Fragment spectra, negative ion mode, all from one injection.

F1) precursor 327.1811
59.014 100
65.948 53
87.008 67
The ion is C17H27O6-. Confidence 0.90. Observed at 15.0 min. CE 30.
Fragment ions: 59.014 C2H3O2-; 87.008 C3H3O3-

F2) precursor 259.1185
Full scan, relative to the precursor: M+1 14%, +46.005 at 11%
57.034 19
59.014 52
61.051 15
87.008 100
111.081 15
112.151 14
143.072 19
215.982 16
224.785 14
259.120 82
The ion is C12H19O6-. Confidence 0.99. Observed at 15.0 min. CE 30.
Fragment ions: 57.034 C3H5O-; 59.014 C2H3O2-; 87.008 C3H3O3- loss of C9H16O3; 111.081 C7H11O- loss of C5H8O5; 143.072 C7H11O3- loss of C5H8O3; 259.120 C12H19O6- (precursor)

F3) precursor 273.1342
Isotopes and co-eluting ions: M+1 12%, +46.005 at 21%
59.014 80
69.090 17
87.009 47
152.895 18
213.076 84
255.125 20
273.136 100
The ion is C13H21O6-. Confidence 0.99. Observed at 15.0 min. CE 30.
Fragment ions: 59.014 C2H3O2-; 87.009 C3H3O3- loss of C10H18O3; 213.076 C10H13O5- loss of C3H8O; 255.125 C13H19O5- loss of H2O; 273.136 C13H21O6- (precursor)

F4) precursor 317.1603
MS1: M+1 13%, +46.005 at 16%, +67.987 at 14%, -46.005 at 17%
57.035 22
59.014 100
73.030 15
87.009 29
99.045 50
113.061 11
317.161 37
The ion is C15H25O7-. Confidence 0.92. Observed at 15.0 min. CE 30.
Fragment ions: 57.035 C3H5O-; 59.014 C2H3O2-; 73.030 C3H5O2-; 87.009 C3H3O3-; 99.045 C5H7O2-; 113.061 C6H9O2-; 317.161 C15H25O7- (precursor)

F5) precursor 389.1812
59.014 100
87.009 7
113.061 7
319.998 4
The ion is C18H29O9-. Confidence 0.98. Observed at 15.0 min. CE 30.
Fragment ions: 59.014 C2H3O2-; 87.009 C3H3O3-; 113.061 C6H9O2-

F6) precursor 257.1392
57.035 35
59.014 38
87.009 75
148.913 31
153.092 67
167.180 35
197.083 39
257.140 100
The ion is C13H21O5-. Confidence 1.00. Observed at 15.0 min. CE 30.
Fragment ions: 57.035 C3H5O-; 59.014 C2H3O2- loss of C11H18O3; 87.009 C3H3O3- loss of C10H18O2; 153.092 C9H13O2- loss of C4H8O3; 257.140 C13H21O5- (precursor)

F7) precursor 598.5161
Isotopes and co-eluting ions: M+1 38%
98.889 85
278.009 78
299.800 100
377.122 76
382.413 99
Not annotated. Observed at 15.0 min. CE 30.

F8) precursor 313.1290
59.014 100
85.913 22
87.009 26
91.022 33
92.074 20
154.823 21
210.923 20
The ion is C15H21O7-. This ion alone may not settle the call. Confidence 0.94. Observed at 15.0 min. CE 30.
Fragment ions: 59.014 C2H3O2-; 87.009 C3H3O3-

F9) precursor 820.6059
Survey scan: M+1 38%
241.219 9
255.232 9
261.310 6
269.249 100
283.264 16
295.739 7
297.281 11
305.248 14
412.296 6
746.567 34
Head-group and chain ions give phosphatidylcholine: PC 17:0_17:0, C42H84NO8P, [M+CH3COO]-. Observed at 15.0 min. CE 30.
Fragment ions: 255.232 C16H31O2-; 269.249 C17H33O2-; 283.264 C18H35O2-; 297.281 C19H37O2-; 305.248 C20H33O2-

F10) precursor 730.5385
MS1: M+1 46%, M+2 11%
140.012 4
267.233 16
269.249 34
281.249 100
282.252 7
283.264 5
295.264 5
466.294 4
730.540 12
phosphatidylethanolamine; PE 17:0_18:1; C40H78NO8P; [M-H]-. Chain lengths come from the fragments; sn-positions and double-bond positions are open. Observed at 15.0 min. CE 30.
Fragment ions: 140.012 C2H7NO4P-; 267.233 C17H31O2-; 269.249 C17H33O2-; 281.249 C18H33O2-; 283.264 C18H35O2-; 295.264 C19H35O2-; 466.294 C22H45NO7P-; 730.540 C40H77NO8P- (precursor)

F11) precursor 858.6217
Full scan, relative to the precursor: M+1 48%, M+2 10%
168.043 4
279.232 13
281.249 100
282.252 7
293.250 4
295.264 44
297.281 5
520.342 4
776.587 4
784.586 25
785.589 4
PC 18:1_19:1, C45H86NO8P, [M+CH3COO]-; phosphatidylcholine by its class-specific fragments. Observed at 15.0 min. CE 30.
Fragment ions: 168.043 C4H11NO4P-; 279.232 C18H31O2-; 281.249 C18H33O2-; 295.264 C19H35O2-; 520.342 C26H51NO7P-; 784.586 C44H83NO8P- loss of C3H6O2

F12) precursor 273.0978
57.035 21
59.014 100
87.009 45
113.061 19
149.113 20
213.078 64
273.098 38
The ion is C12H17O7-. Confidence 0.99. Observed at 15.0 min. CE 30.
Fragment ions: 57.035 C3H5O-; 59.014 C2H3O2-; 87.009 C3H3O3- loss of C9H14O4; 113.061 C6H9O2- loss of C6H8O5; 213.078 C10H13O5- loss of C2H4O2; 273.098 C12H17O7- (precursor)

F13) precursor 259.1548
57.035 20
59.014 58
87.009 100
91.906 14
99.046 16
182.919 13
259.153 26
The ion is C13H23O5-. Confidence 1.00. Observed at 15.0 min. CE 30.
Fragment ions: 57.035 C3H5O-; 59.014 C2H3O2-; 87.009 C3H3O3- loss of C10H20O2; 99.046 C5H7O2- loss of C8H16O3; 259.153 C13H23O5- (precursor)

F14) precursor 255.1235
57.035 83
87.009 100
The ion is C13H19O5-. Confidence 0.95. Observed at 15.0 min. CE 30.
Fragment ions: 57.035 C3H5O- loss of C10H14O4; 87.009 C3H3O3- loss of C10H16O2

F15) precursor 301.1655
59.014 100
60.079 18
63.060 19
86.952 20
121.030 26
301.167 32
The ion is C15H25O6-. Confidence 0.92. Observed at 15.0 min. CE 30.
Fragment ions: 59.014 C2H3O2-; 121.030 C7H5O2- loss of C8H20O4; 301.167 C15H25O6- (precursor)

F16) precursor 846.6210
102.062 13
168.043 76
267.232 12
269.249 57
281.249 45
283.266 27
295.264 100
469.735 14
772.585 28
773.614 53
Ion C46H89NO10P-, likely [M+CH3COO]- of C44H86NO8P; structure open. Likely class: Glycerophospholipids. Confidence 0.92. Observed at 15.0 min. CE 30.
Fragment ions: 168.043 C4H11NO4P-; 267.232 C17H31O2-; 269.249 C17H33O2-; 281.249 C18H33O2-; 295.264 C19H35O2-; 772.585 C43H83NO8P- loss of C3H6O2

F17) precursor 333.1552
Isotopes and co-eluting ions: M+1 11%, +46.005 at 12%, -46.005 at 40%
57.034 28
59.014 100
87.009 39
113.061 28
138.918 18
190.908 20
The ion is C15H25O8-. Confidence 0.98. Observed at 15.0 min. CE 30.
Fragment ions: 57.034 C3H5O-; 59.014 C2H3O2-; 87.009 C3H3O3-; 113.061 C6H9O2-

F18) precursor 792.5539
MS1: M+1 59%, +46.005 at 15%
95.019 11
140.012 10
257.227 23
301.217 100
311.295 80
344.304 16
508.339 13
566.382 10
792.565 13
phosphatidylethanolamine; PE 20:0_20:5; C45H80NO8P; [M-H]-. Observed at 15.0 min. CE 30.
Fragment ions: 140.012 C2H7NO4P-; 257.227 C19H29-; 301.217 C20H29O2-; 311.295 C20H39O2-; 566.382 C28H57NO8P-

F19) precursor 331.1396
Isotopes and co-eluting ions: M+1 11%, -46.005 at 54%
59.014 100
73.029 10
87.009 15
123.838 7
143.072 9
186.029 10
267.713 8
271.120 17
The ion is C15H23O8-. Confidence 0.99. Observed at 15.0 min. CE 30.
Fragment ions: 59.014 C2H3O2-; 73.029 C3H5O2-; 87.009 C3H3O3-; 143.072 C7H11O3- loss of C8H12O5

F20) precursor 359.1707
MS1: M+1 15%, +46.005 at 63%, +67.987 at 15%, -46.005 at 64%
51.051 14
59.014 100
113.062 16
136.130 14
The ion is C17H27O8-. Confidence 0.92. Observed at 15.0 min. CE 30.
Fragment ions: 59.014 C2H3O2-

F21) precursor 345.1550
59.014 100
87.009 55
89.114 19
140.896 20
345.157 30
The ion is C16H25O8-. Confidence 0.97. Observed at 15.0 min. CE 30.
Fragment ions: 59.014 C2H3O2-; 87.009 C3H3O3-; 345.157 C16H25O8- (precursor)

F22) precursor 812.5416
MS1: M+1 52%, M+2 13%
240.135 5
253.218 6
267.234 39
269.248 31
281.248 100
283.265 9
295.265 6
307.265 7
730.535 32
Unknown. Observed at 15.0 min. CE 30.

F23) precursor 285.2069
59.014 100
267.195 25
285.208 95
The ion is C16H29O4-. Confidence 0.99. Observed at 15.0 min. CE 30.
Fragment ions: 59.014 C2H3O2-; 285.208 C16H29O4- (precursor)

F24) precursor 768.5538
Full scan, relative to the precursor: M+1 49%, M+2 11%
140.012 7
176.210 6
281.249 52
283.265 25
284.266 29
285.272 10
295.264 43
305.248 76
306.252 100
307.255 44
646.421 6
phosphatidylethanolamine; PE 18:0_20:3; C43H80NO8P; [M-H]-. Observed at 15.0 min. CE 30.
Fragment ions: 140.012 C2H7NO4P-; 281.249 C18H33O2-; 283.265 C18H35O2-; 295.264 C19H35O2-; 305.248 C20H33O2-

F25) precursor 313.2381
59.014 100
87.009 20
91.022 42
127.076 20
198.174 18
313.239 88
The ion is C18H33O4-. Confidence 0.97. Observed at 15.0 min. CE 30.
Fragment ions: 59.014 C2H3O2-; 87.009 C3H3O3-; 127.076 C7H11O2- loss of C11H22O2; 313.239 C18H33O4- (precursor)

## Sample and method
Species: Caenorhabditis elegans
Acquired on: Thermo Orbitrap ID-X Tribrid
Medium: NGM plates with OP50, 51 mM NaCl
Method: negative mode lipidomics, C18
Time: day 1 adult
Genotype: osm-8(dr170) mutant
Material: whole worms (day 1 adults)
Sample metadata: sample source: C.Elegans tissue
Study: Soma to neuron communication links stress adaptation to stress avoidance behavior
